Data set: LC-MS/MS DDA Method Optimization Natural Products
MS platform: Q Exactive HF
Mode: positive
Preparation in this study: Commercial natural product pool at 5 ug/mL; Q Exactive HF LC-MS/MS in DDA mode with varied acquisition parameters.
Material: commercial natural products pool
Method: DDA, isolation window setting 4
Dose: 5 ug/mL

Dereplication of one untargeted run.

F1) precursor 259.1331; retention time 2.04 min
223.1120 1.000 [C16H15O+]
241.1225 0.701 [C16H17O2+]
199.1118 0.610 [C14H15O+]
212.9515 0.488
194.9409 0.473
213.1274 0.432 [C15H17O+]
195.1172 0.426 [C15H15+]
95.0496 0.388 [C6H7O+]
183.0804 0.311 [C13H11O+]
180.0930 0.243 [C14H12+•]
Annotation: Composition C16H19O3+; not identified further.

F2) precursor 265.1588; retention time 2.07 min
265.1589 1.000 [C19H21O+ precursor]
250.1355 0.635 [C18H18O+•]
237.1638 0.247 [C18H21+]
223.1117 0.232 [C16H15O+]
222.1407 0.181 [C17H18+•]
195.1175 0.156 [C15H15+]
207.1166 0.129 [C16H15+]
209.0963 0.118 [C15H13O+]
235.1116 0.115 [C17H15O+]
247.1483 0.107 [C19H19+]
Annotation: Composition C19H21O+; not identified further.

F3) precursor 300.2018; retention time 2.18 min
89.0602 1.000 [C4H9O2+]
133.0863 0.402 [C6H13O3+]
250.9532 0.348
252.9298 0.134
74.0969 0.107
283.1743 0.107
268.9619 0.082
177.1117 0.078
206.8875 0.066
179.1205 0.055
Annotation: Composition C12H30NO7+; not identified further. Another ion of the same compound would help confirm this.

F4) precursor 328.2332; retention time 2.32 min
89.0602 1.000 [C4H9O2+]
133.0859 0.325 [C6H13O3+]
74.0969 0.103
177.1112 0.072
220.0239 0.065
220.0032 0.059
83.0496 0.052 [C5H7O+]
90.0640 0.046
283.1739 0.044
292.1617 0.041
Annotation: Ion C14H34NO7+, likely [M+NH4]+ of C14H30O7; structure open.
Candidates for C14H30O7 [M+NH4]+, with the chance of each: CCOCCOCCOCCOCCOCCOCCO: 48%; CCC(O)COCCOCCOCCOCCOCCO: 3%; something else: 49%

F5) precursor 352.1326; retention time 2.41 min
106.0655 1.000 [C7H8N+]
127.0504 0.315 [C5H7N2O2+]
229.0641 0.223 [C9H13N2O3S+]
216.0656 0.165 [C12H10NO3+]
201.0661 0.143 [C11H9N2O2+]
215.0817 0.091 [C12H11N2O2+]
83.0608 0.085 [C4H7N2+]
173.0711 0.077 [C10H9N2O+]
107.0685 0.066
219.0762 0.061 [C11H11N2O3+]
Annotation: Level 4: C16H21N3O4S | [M+H]+.

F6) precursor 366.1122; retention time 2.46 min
106.0654 1.000 [C7H8N+]
74.0971 0.257 [C4H12N+]
164.0523 0.138 [C9H10NS+]
114.0547 0.115 [C5H8NO2+]
59.0497 0.113 [C3H7O+]
219.2132 0.096
151.0873 0.092 [C8H11N2O+]
134.0592 0.090
219.1893 0.084
235.1356 0.083
Annotation: Ion C16H20N3O5S+, likely [M+H]+ of C16H19N3O5S; structure open.
Candidates for C16H19N3O5S [M+H]+, with the chance of each: CC1=C(C(=O)O)NC(C(NC(=O)C(N)c2ccccc2)C(=O)O)SC1: 24%; CC1CSC2C(NC(=O)C(N)c3ccccc3)C(=O)N2C1(O)C(=O)O: 4%; something else: 72%

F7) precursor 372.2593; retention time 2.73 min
89.0603 1.000 [C4H9O2+]
133.0862 0.408 [C6H13O3+]
74.0970 0.183
91.0579 0.138
73.0473 0.097
285.0087 0.075
177.1117 0.061 [C8H17O4+]
90.0635 0.043
370.1810 0.040
Annotation: Ion C16H38NO8+, likely [M+NH4]+ of C16H34O8; structure open.
Candidates for C16H34O8 [M+NH4]+, with the chance of each: CCOCCOCCOCCOCCOCCOCCOCCO: 19%; CC(C)(C)OOCCOCCOCCOCCOCCOCCO (in silico): 9%; something else: 72%

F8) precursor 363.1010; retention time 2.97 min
257.0589 1.000 [C10H13N2O4S+]
91.0547 0.268 [C7H7+]
216.0658 0.228 [C12H10NO3+]
106.0658 0.208 [C7H8N+]
114.0554 0.200 [C5H8NO2+]
132.0119 0.195 [C4H6NO2S+]
158.0266 0.194 [C6H8NO2S+]
207.0227 0.193 [C9H7N2O2S+]
197.0384 0.180
154.0323 0.171 [C7H8NOS+]
Annotation: Ion C17H19N2O5S+, likely [M+H]+ of C17H18N2O5S; structure open.

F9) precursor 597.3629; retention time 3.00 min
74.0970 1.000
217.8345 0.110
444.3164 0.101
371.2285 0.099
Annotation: Not annotated.

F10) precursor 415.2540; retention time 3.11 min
89.0602 1.000 [C4H9O2+ (*CCOCCO)]
133.0861 0.376 [C6H13O3+ (*CCOCCOCCO)]
74.0972 0.158
177.1124 0.088 [C8H17O4+ (*CCOCCOCCOCCO)]
87.0446 0.049 [C4H7O2+]
Annotation: Best structure, with high confidence: Nonaethylene glycol, OCCOCCOCCOCCOCCOCCOCCOCCOCCO (C18H38O10, [M+H]+). Class: Organooxygen compounds.
Candidates for C18H38O10 [M+H]+, with the chance of each: Nonaethylene glycol, OCCOCCOCCOCCOCCOCCOCCOCCOCCO: 90%; something else: 10%

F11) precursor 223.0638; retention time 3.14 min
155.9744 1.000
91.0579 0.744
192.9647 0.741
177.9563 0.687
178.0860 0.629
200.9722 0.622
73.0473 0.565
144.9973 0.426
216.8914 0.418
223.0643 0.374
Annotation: No annotation.

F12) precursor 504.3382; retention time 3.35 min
89.0603 1.000 [C4H9O2+]
133.0861 0.571 [C6H13O3+]
217.2133 0.334
74.0970 0.157
177.1128 0.111 [C8H17O4+]
303.3393 0.083
87.0447 0.080 [C4H7O2+]
64.0371 0.053
213.2201 0.052
300.0254 0.051
Annotation: Ion C22H50NO11+, likely [M+NH4]+ of C22H46O11; structure open.
Candidates for C22H46O11 [M+NH4]+, with the chance of each: CCOCCOCCOCCOCCOCCOCCOCCOCCOCCOCCO: 50%; CCC(O)COCCOCCOCCOCCOCCOCCOCCOCCOCCO: 4%; something else: 46%

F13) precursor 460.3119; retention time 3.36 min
89.0602 1.000 [C4H9O2+]
133.0860 0.450 [C6H13O3+]
177.1122 0.147 [C8H17O4+]
216.9170 0.082
74.0969 0.070
87.0443 0.053 [C4H7O2+]
216.9431 0.049
90.0634 0.044
Annotation: Ion C20H46NO10+, likely [M+NH4]+ of C20H42O10; structure open.
Candidates for C20H42O10 [M+NH4]+, with the chance of each: OCCOCCOCCOCCOCCCCOCCOCCOCCOCCO: 48%; PEG-10EO, CCOCCOCCOCCOCCOCCOCCOCCOCCOCCO: 8%; something else: 44%

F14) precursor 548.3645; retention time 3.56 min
89.0602 1.000 [C4H9O2+]
133.0861 0.508 [C6H13O3+]
177.1120 0.121 [C8H17O4+]
74.0970 0.049
87.0442 0.047 [C4H7O2+]
276.1096 0.041
Annotation: Ion C24H54NO12+, likely [M+NH4]+ of C24H50O12; structure open. Class: Organooxygen compounds.
Candidates for C24H50O12 [M+NH4]+, with the chance of each: CCOCCOCCOCCOCCOCCOCCOCCOCCOCCOCCOCCO (in silico): 13%; something else: 87%

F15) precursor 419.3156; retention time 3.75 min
71.0862 1.000 [C5H11+]
149.0235 0.872 [C8H5O3+]
401.1705 0.667
85.1018 0.559 [C6H13+]
57.0706 0.481 [C4H9+]
383.1605 0.241
217.1513 0.167
257.1284 0.145
174.1126 0.128
402.1738 0.128
Annotation: Ion C26H43O4+, likely [M+H]+ of C26H42O4; structure open. Class: Benzene and substituted derivatives.
Candidates for C26H42O4 [M+H]+, with the chance of each: Maxacalcitol, C=C1C(=CC=C2CCCC3(C)C2CCC3C(C)OCCC(C)(C)O)CC(O)CC1O: 26%; Octyl decyl phthalate, CCCCCCCCCCOC(=O)c1ccccc1C(=O)OCCCCCCCC: 9%; Diisononyl phthalate, CC(C)CCCCCCOC(=O)c1ccccc1C(=O)OCCCCCCC(C)C: 9%; bis(2-ethylheptyl) benzene-1,2-dicarboxylate, CCCCCC(CC)COC(=O)c1ccccc1C(=O)OCC(CC)CCCCC: 3%; something else: 53%

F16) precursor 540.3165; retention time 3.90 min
174.1126 1.000 [C8H16NO3+]
88.0762 0.442 [C4H10NO+]
116.0709 0.207 [C5H10NO2+]
98.0970 0.184 [C6H12N+]
156.1022 0.174 [C8H14NO2+]
87.0447 0.115 [C4H7O2+]
132.1019 0.101 [C6H14NO2+]
58.0659 0.077 [C3H8N+]
100.0762 0.075 [C5H10NO+]
114.0914 0.069 [C6H12NO+]
Annotation: Composition C28H46NO9+; not identified further.

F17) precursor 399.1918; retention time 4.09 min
144.0810 1.000 [C10H10N+]
399.1918 0.594 [C22H27N2O5+ precursor]
283.1075 0.358 [C16H15N2O3+]
74.0971 0.348 [C4H12N+]
229.0971 0.289 [C13H13N2O2+]
255.1124 0.240 [C15H15N2O2+]
224.0938 0.228 [C14H12N2O+•]
339.1700 0.149 [C20H23N2O3+]
223.0870 0.114 [C14H11N2O+]
237.1021 0.109 [C15H13N2O+]
Annotation: Ion C22H27N2O5+, likely [M+H]+ of C22H26N2O5; structure open. Class: Indoles and derivatives.

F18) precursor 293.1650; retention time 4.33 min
293.1648 1.000 [C19H21N2O+ precursor]
141.0701 0.351 [C11H9+]
149.0234 0.090
74.0969 0.072 [C4H12N+]
101.0598 0.072
144.0807 0.066 [C10H10N+]
275.1538 0.065 [C19H19N2+]
209.1053 0.039
208.0991 0.035 [C14H12N2+•]
90.9766 0.034
Annotation: Composition C19H21N2O+; not identified further.

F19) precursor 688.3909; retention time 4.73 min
174.1127 1.000 [C8H16NO3+]
101.0601 0.471 [C5H9O2+]
83.0497 0.330 [C5H7O+]
88.0762 0.116 [C4H10NO+]
156.1021 0.109 [C8H14NO2+]
127.0758 0.107 [C7H11O2+]
145.0862 0.102 [C7H13O3+]
98.0967 0.095 [C6H12N+]
147.9721 0.067
358.9707 0.059
Annotation: Composition C34H58NO13+; not identified further. Class: Organooxygen compounds.

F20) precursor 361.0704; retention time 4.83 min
346.0470 1.000
361.0703 0.887 [C21H13O6+ precursor]
347.0503 0.213
333.0756 0.071 [C20H13O5+]
145.0284 0.043 [C9H5O2+]
135.0442 0.043
Annotation: Composition C21H13O6+; not identified further. Possibly formed in the source.

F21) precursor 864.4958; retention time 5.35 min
174.1126 1.000 [C8H16NO3+]
101.0602 0.425 [C5H9O2+]
83.0497 0.332 [C5H7O+]
145.0859 0.158 [C7H13O3+]
88.0763 0.143 [C4H10NO+]
156.1026 0.131 [C8H14NO2+]
127.0756 0.109 [C7H11O2+]
98.0967 0.100 [C6H12N+]
827.4119 0.083
109.0656 0.055 [C7H9O+]
Annotation: Ion C42H74NO17+, likely [M+H]+ of C42H73NO17; structure open.

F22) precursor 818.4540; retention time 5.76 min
109.0652 1.000 [C7H9O+]
174.1125 0.465 [C8H16NO3+]
83.0497 0.316 [C5H7O+]
88.0763 0.115 [C4H10NO+]
127.0755 0.084 [C7H11O2+]
201.1121 0.074 [C10H17O4+]
110.0683 0.062
156.1025 0.061 [C8H14NO2+]
57.0342 0.054 [C3H5O+]
132.1018 0.051 [C6H14NO2+]
Annotation: Composition C40H68NO16+; not identified further.

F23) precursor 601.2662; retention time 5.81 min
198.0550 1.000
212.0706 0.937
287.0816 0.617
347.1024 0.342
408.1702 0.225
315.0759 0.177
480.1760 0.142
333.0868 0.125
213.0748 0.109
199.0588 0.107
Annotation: Not annotated.

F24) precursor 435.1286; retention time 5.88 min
185.0598 1.000 [C12H9O2+]
229.0497 0.483 [C13H9O4+]
186.0633 0.108
173.0597 0.108 [C11H9O2+]
230.0528 0.076
199.0383 0.057 [C12H7O3+]
Annotation: Composition C21H23O10+; not identified further.
Candidates for C21H22O10 [M+H]+, with the chance of each: CC1OCC2OC(OC3c4cc5c(cc4C=C4C(=O)OCC43)OCO5)C(O)C(O)C2O1 (in silico): 13%; something else: 87%

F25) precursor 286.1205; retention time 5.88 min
176.0475 1.000 [C6H11NO3P+]
159.0209 0.516 [C6H8O3P+]
93.0704 0.181 [C7H9+]
178.0444 0.137
111.0808 0.116 [C7H11O+]
188.0476 0.099 [C7H11NO3P+]
67.0548 0.079 [C5H7+]
81.0705 0.069 [C6H9+]
123.0442 0.064
177.0509 0.062
Annotation: Ion C13H21NO4P+; neutral C13H20NO4P, RDBE 5; structure open.

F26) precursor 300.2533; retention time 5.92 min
74.0970 1.000 [C4H12N+]
224.8991 0.174
89.0604 0.113
57.0705 0.091 [C4H9+]
95.0865 0.075 [C7H11+]
145.9270 0.060
Annotation: Composition C17H34NO3+; not identified further.

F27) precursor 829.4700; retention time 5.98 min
109.0652 1.000 [C7H9O+]
174.1127 0.563 [C8H16NO3+]
83.0498 0.403 [C5H7O+]
127.0755 0.200 [C7H11O2+]
98.0966 0.118 [C6H12N+]
88.0761 0.092 [C4H10NO+]
110.0683 0.071
71.0499 0.069 [C4H7O+]
156.1020 0.067 [C8H14NO2+]
132.1022 0.062 [C6H14NO2+]
Annotation: Composition C41H69N2O15+; not identified further.

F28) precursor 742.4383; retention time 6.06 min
109.0652 1.000 [C7H9O+]
174.1124 0.376 [C8H16NO3+]
83.0497 0.264 [C5H7O+]
71.0498 0.079 [C4H7O+]
215.1280 0.073 [C11H19O4+]
74.0971 0.071 [C4H12N+]
110.0689 0.065
303.3250 0.051
88.0762 0.050 [C4H10NO+]
116.0706 0.050 [C5H10NO2+]
Annotation: Composition C38H64NO13+; not identified further. Class: Organooxygen compounds.

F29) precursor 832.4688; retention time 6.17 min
109.0652 1.000 [C7H9O+]
174.1126 0.516 [C8H16NO3+]
83.0497 0.280 [C5H7O+]
127.0756 0.130 [C7H11O2+]
88.0762 0.107 [C4H10NO+]
110.0685 0.081
175.1162 0.063
71.0498 0.057 [C4H7O+]
215.1275 0.055 [C11H19O4+]
98.0969 0.055 [C6H12N+]
Annotation: Composition C41H70NO16+; not identified further.

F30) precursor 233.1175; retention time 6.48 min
187.1119 1.000 [C13H15O+]
159.1170 0.433 [C12H15+]
233.1173 0.261 [C14H17O3+ precursor]
188.1151 0.155
131.0858 0.133 [C10H11+]
129.0703 0.103 [C10H9+]
215.1069 0.100 [C14H15O2+]
117.0703 0.085 [C9H9+]
105.0706 0.067 [C8H9+]
169.1013 0.060 [C13H13+]
Annotation: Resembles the [M+H]+ spectrum of Dehydrocostus lactone (C=C1C(=O)OC2C1CCC(=C)C1CCC(=C)C12, m/z 231.1380); the precursor differs by +O -CH2. So [M+H]+ of C14H16O3. Treat the relationship as a lead only.
